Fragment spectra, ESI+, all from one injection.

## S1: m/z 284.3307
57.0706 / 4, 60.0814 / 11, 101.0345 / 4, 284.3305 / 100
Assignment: The ion is C19H42N+. Likely class: Organonitrogen compounds. Elutes at 6.5 min.
Assigned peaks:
  284.3305 C19H42N+ precursor
  60.0814 C3H10N+
  57.0706 C4H9+

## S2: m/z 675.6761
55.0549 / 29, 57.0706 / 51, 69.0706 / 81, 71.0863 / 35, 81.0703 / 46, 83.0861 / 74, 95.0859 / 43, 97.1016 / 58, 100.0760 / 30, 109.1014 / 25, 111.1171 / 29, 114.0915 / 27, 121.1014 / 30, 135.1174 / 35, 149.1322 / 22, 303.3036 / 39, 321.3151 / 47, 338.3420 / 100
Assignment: The ion is C44H87N2O2+. Elutes at 6.5 min.
Assigned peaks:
  338.3420 C22H44NO+
  149.1322 C11H17+
  135.1174 C10H15+
  121.1014 C9H13+
  114.0915 C6H12NO+
  111.1171 C8H15+
  109.1014 C8H13+
  100.0760 C5H10NO+
  97.1016 C7H13+
  95.0859 C7H11+
  83.0861 C6H11+
  81.0703 C6H9+
  71.0863 C5H11+
  69.0706 C5H9+
  57.0706 C4H9+
  55.0549 C4H7+

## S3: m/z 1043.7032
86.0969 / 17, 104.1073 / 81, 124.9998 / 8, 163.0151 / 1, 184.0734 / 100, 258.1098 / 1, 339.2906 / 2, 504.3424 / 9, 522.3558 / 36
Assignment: The ion is C52H105N2O14P2+. Likely class: Glycerophospholipids. Elutes at 5.6 min.
Assigned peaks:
  184.0734 C5H15NO4P+
  124.9998 C2H6O4P+
  104.1073 C5H14NO+
  86.0969 C5H12N+

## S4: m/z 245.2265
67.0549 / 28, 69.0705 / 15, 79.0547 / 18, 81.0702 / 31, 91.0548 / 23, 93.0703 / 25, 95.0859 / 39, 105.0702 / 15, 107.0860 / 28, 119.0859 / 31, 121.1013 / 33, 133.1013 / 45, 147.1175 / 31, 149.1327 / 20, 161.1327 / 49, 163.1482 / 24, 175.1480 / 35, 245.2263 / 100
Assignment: The ion is C18H29+. Elutes at 6.0 min.
Assigned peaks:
  245.2263 C18H29+ precursor
  175.1480 C13H19+ loss of C5H10
  163.1482 C12H19+ loss of C6H10
  161.1327 C12H17+ loss of C6H12
  149.1327 C11H17+ loss of C7H12
  147.1175 C11H15+ loss of C7H14
  133.1013 C10H13+
  121.1013 C9H13+
  119.0859 C9H11+
  107.0860 C8H11+
  105.0702 C8H9+
  95.0859 C7H11+
  93.0703 C7H9+
  91.0548 C7H7+
  81.0702 C6H9+
  79.0547 C6H7+
  69.0705 C5H9+
  67.0549 C5H7+

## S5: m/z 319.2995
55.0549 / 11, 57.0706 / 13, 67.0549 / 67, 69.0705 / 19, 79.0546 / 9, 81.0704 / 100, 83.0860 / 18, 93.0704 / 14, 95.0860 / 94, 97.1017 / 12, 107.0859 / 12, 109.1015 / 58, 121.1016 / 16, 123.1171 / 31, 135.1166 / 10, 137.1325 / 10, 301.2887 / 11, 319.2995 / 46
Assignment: The ion is C22H39O+. Elutes at 6.0 min.
Assigned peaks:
  319.2995 C22H39O+ precursor
  137.1325 C10H17+
  135.1166 C10H15+
  123.1171 C9H15+
  121.1016 C9H13+
  109.1015 C8H13+
  107.0859 C8H11+
  97.1017 C7H13+
  95.0860 C7H11+
  93.0704 C7H9+
  83.0860 C6H11+
  81.0704 C6H9+
  79.0546 C6H7+
  69.0705 C5H9+
  67.0549 C5H7+
  57.0706 C4H9+
  55.0549 C4H7+

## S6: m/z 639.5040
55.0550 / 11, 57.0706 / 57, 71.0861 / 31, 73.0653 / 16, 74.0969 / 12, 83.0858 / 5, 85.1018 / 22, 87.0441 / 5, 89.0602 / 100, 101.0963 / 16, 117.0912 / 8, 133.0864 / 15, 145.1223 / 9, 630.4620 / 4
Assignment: Ion C34H71O10+, likely [M+H]+ of C34H70O10; structure open. Likely class: Organooxygen compounds. Elutes at 6.3 min.
Structure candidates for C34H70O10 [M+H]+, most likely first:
  CCCCCCCCCCCCCCCCOCCOCCOCCOCCOCCOCCOCCOCCOCCO: 53%
  not listed: 47%
Assigned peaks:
  145.1223 C8H17O2+
  117.0912 C6H13O2+
  101.0963 C6H13O+
  87.0441 C4H7O2+
  85.1018 C6H13+
  83.0858 C6H11+
  73.0653 C4H9O+
  71.0861 C5H11+
  57.0706 C4H9+
  55.0550 C4H7+

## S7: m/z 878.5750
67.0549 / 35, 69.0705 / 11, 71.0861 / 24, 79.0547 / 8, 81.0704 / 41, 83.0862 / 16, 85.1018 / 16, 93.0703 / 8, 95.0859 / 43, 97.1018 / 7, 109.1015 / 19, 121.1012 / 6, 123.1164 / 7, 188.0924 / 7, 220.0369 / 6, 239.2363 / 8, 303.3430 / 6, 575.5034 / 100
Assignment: The ion is C45H85NO13P+. Likely class: Glycerophospholipids. Elutes at 8.2 min.
Assigned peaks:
  575.5034 C37H67O4+
  220.0369 C7H11NO5P+
  188.0924 C8H14NO4+
  123.1164 C9H15+
  121.1012 C9H13+
  109.1015 C8H13+
  97.1018 C7H13+
  95.0859 C7H11+
  93.0703 C7H9+
  85.1018 C6H13+
  83.0862 C6H11+
  81.0704 C6H9+
  79.0547 C6H7+
  71.0861 C5H11+
  69.0705 C5H9+
  67.0549 C5H7+

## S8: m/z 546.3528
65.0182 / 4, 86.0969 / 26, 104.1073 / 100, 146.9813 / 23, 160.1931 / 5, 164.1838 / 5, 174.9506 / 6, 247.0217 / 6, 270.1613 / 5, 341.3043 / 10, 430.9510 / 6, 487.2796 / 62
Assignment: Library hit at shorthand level: LPC 18:0 | C26H54NO7P | [M+Na]+. Elutes at 5.8 min.
Assigned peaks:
  487.2796 C23H45NaO7P+ loss of C3H9N
  146.9813 C2H5NaO4P+
  104.1073 C5H14NO+
  86.0969 C5H12N+

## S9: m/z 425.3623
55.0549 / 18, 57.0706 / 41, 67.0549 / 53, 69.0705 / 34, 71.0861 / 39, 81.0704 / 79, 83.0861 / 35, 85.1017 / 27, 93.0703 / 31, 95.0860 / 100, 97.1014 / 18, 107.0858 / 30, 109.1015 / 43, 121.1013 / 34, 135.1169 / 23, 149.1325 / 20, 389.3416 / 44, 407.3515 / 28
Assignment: Level 3: related to MG 24:1, with -CH4 (-16.0313 Da). 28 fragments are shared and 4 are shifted. Likely C26H48O4, observed as [M+H]+. The link is tentative. Elutes at 5.5 min.
Assigned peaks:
  149.1325 C11H17+
  135.1169 C10H15+
  121.1013 C9H13+
  109.1015 C8H13+
  107.0858 C8H11+
  97.1014 C7H13+
  95.0860 C7H11+
  93.0703 C7H9+
  85.1017 C6H13+
  83.0861 C6H11+
  81.0704 C6H9+
  71.0861 C5H11+
  69.0705 C5H9+
  67.0549 C5H7+
  57.0706 C4H9+
  55.0549 C4H7+

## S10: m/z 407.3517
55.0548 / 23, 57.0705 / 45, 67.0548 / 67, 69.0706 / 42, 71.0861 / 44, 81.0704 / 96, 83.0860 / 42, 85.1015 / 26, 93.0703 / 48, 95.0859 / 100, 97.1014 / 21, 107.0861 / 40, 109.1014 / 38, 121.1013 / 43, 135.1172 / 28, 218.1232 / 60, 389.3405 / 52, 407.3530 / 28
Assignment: The ion is C26H47O3+. Elutes at 5.5 min.
Assigned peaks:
  407.3530 C26H47O3+ precursor
  135.1172 C10H15+
  121.1013 C9H13+
  109.1014 C8H13+
  107.0861 C8H11+
  97.1014 C7H13+
  95.0859 C7H11+
  93.0703 C7H9+
  85.1015 C6H13+
  83.0860 C6H11+
  81.0704 C6H9+
  71.0861 C5H11+
  69.0706 C5H9+
  67.0548 C5H7+
  57.0705 C4H9+
  55.0548 C4H7+

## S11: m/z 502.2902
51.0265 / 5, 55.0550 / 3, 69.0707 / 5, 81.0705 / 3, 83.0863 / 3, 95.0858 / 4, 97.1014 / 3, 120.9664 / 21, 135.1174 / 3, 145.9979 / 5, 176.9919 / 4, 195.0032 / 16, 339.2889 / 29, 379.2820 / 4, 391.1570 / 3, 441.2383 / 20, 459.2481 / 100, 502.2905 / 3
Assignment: Ion C23H46NNaO7P+, likely [M+Na]+ of C23H46NO7P; structure open. Elutes at 5.6 min.
Assigned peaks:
  502.2905 C23H46NNaO7P+ precursor
  459.2481 C21H41NaO7P+ loss of C2H5N
  441.2383 C21H39NaO6P+ loss of C2H7NO
  339.2889 C19H40NaO3+
  195.0032 C3H9NaO6P+
  176.9919 C3H7NaO5P+
  145.9979 C2H6NNaO3P+
  69.0707 C5H9+

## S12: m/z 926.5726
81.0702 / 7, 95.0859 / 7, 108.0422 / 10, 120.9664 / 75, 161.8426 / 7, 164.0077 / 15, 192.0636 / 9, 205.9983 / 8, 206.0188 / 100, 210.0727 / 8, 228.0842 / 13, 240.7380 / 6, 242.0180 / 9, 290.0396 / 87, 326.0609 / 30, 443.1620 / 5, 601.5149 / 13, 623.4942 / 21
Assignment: Ion C47H86NNaO13P+, likely [M+Na]+ of C47H86NO13P; structure open. Elutes at 8.1 min.
Assigned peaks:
  228.0842 C8H15NNaO5+
  206.0188 C4H10NNaO5P+
  205.9983 C7H6NNaO3P+
  192.0636 C8H11NNaO3+
  164.0077 C6H5NaO4+•
  108.0422 C4H7NNaO+
  95.0859 C7H11+
  81.0702 C6H9+

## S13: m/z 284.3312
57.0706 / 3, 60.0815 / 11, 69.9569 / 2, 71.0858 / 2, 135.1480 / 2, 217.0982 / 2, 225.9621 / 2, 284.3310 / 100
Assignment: Ion C19H42N+, likely [M]+ of C19H42N; structure open. Elutes at 6.1 min.
Structure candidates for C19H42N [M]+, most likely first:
  cetrimonium, CCCCCCCCCCCCCCCC[N+](C)(C)C: 17%
  not listed: 83%
Assigned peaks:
  284.3310 C19H42N+ precursor
  71.0858 C5H11+
  60.0815 C3H10N+
  57.0706 C4H9+

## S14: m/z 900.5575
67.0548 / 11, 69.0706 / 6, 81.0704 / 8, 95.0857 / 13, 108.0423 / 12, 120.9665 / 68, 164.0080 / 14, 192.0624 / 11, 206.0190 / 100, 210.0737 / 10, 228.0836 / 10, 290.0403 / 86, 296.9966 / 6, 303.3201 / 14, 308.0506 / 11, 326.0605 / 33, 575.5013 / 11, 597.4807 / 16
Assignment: Ion C45H84NNaO13P+, likely [M+Na]+ of C45H84NO13P; structure open. Elutes at 8.1 min.
Structure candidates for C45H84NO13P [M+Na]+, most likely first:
  CCCCCC=CCC=CCCCCCCCC(=O)OC(COC(=O)CCCCCCCCCCCCCCC)COP(=O)(O)OCCNCC1(O)OCC(O)C(O)C1O: 38%
  CCCCCC=CCC=CCCCCCCCC(=O)OC(COC(=O)CCCCCCCCCCCCCCC)COP(=O)(O)OCCNC1OC(CO)C(O)C(O)C1O: 4%
  not listed: 58%
Assigned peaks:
  575.5013 C35H68NaO4+
  290.0403 C8H14NNaO7P+
  210.0737 C8H13NNaO4+
  206.0190 C4H10NNaO5P+
  164.0080 C2H8NNaO4P+
  108.0423 C4H7NNaO+
  95.0857 C7H11+
  81.0704 C6H9+
  69.0706 C5H9+
  67.0548 C5H7+

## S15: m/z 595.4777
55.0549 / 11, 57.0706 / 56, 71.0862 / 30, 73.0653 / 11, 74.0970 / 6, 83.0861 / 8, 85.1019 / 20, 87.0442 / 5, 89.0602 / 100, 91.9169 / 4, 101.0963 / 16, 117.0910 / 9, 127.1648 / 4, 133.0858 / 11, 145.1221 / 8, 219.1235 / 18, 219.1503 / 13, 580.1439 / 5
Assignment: Ion C32H67O9+, likely [M+H]+ of C32H66O9; structure open. Elutes at 6.3 min.
Structure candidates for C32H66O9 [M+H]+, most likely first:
  CCCCCCCCCCCCCCCCOCCOCCOCCOCCOCCOCCOCCOCCO: 49%
  not listed: 51%
Assigned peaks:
  219.1235 C10H19O5+
  145.1221 C8H17O2+
  117.0910 C6H13O2+
  101.0963 C6H13O+
  87.0442 C4H7O2+
  85.1019 C6H13+
  83.0861 C6H11+
  73.0653 C4H9O+
  71.0862 C5H11+
  57.0706 C4H9+
  55.0549 C4H7+

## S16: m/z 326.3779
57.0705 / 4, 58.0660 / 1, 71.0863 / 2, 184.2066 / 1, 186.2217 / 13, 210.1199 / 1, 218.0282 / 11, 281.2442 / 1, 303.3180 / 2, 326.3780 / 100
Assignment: The ion is C22H48N+. Elutes at 5.5 min.
Assigned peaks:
  326.3780 C22H48N+ precursor
  186.2217 C12H28N+
  184.2066 C12H26N+
  71.0863 C5H11+
  58.0660 C3H8N+
  57.0705 C4H9+

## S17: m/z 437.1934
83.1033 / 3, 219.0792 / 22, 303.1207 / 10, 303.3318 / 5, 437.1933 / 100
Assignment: The ion is C24H30NaO6+. Elutes at 5.5 min.
Structure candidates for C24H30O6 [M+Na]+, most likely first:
  Eplerenone, COC(=O)C1CC2=CC(=O)CCC2(C)C23OC2CC2(C)C(CCC24CCC(=O)O4)C13: 11%
  not listed: 89%
Assigned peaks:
  437.1933 C24H30NaO6+ precursor
  303.1207 C15H20NaO5+
  219.0792 C14H12NaO+

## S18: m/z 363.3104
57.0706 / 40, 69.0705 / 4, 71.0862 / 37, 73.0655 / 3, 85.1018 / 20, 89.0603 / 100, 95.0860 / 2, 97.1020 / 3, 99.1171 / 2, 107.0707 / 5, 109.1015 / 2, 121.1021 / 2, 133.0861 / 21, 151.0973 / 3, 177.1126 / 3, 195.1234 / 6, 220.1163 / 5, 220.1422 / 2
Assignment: C20H42O5, seen as [M+H]+. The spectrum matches 3,6,9,12-Tetraoxatetracosan-1-ol, CCCCCCCCCCCCOCCOCCOCCOCCO (MSI level 2). The spectrum does not place double bonds or branches. Elutes at 5.9 min.
Assigned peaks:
  195.1234 C8H19O5+
  151.0973 C6H15O4+
  107.0707 C4H11O3+
  99.1171 C7H15+
  97.1020 C7H13+
  85.1018 C6H13+
  73.0655 C4H9O+
  71.0862 C5H11+
  69.0705 C5H9+
  57.0706 C4H9+

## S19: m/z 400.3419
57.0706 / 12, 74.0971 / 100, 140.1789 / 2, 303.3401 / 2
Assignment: The ion is C23H46NO4+. Elutes at 5.9 min.
Assigned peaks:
  74.0971 C4H12N+
  57.0706 C4H9+

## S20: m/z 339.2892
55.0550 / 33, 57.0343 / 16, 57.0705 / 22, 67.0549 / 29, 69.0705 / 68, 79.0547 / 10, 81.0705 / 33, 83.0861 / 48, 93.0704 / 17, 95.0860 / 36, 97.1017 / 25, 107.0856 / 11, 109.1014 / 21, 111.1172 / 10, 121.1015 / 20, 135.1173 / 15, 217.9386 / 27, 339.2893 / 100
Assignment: The ion is C21H39O3+. Elutes at 5.6 min.
Assigned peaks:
  339.2893 C21H39O3+ precursor
  135.1173 C10H15+
  121.1015 C9H13+
  111.1172 C8H15+
  109.1014 C8H13+
  107.0856 C8H11+
  97.1017 C7H13+
  95.0860 C7H11+
  93.0704 C7H9+
  83.0861 C6H11+
  81.0705 C6H9+
  79.0547 C6H7+
  69.0705 C5H9+
  67.0549 C5H7+
  57.0705 C4H9+
  57.0343 C3H5O+
  55.0550 C4H7+

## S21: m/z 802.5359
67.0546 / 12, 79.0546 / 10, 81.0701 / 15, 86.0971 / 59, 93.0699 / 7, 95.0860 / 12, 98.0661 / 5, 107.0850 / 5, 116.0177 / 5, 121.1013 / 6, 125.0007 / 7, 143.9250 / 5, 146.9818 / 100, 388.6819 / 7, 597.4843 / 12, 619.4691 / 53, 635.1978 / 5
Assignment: [M+Na]+ of PC 36:5, C44H78NO8P. Elutes at 6.8 min.
Assigned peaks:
  619.4691 C32H69NaO7P+
  146.9818 C2H5NaO4P+
  121.1013 C9H13+
  107.0850 C8H11+
  95.0860 C7H11+
  93.0699 C7H9+
  86.0971 C5H12N+
  81.0701 C6H9+
  79.0546 C6H7+
  67.0546 C5H7+

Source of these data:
The study covers: Botrytis cinerea, Bacillus subtilis
Instrument: Q Exactive HF
Preparation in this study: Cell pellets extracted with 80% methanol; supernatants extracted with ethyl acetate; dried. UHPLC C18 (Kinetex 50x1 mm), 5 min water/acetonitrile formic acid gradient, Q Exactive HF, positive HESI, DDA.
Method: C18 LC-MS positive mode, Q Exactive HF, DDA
Data set: Botrytis-Bacillus - Interaction
Repository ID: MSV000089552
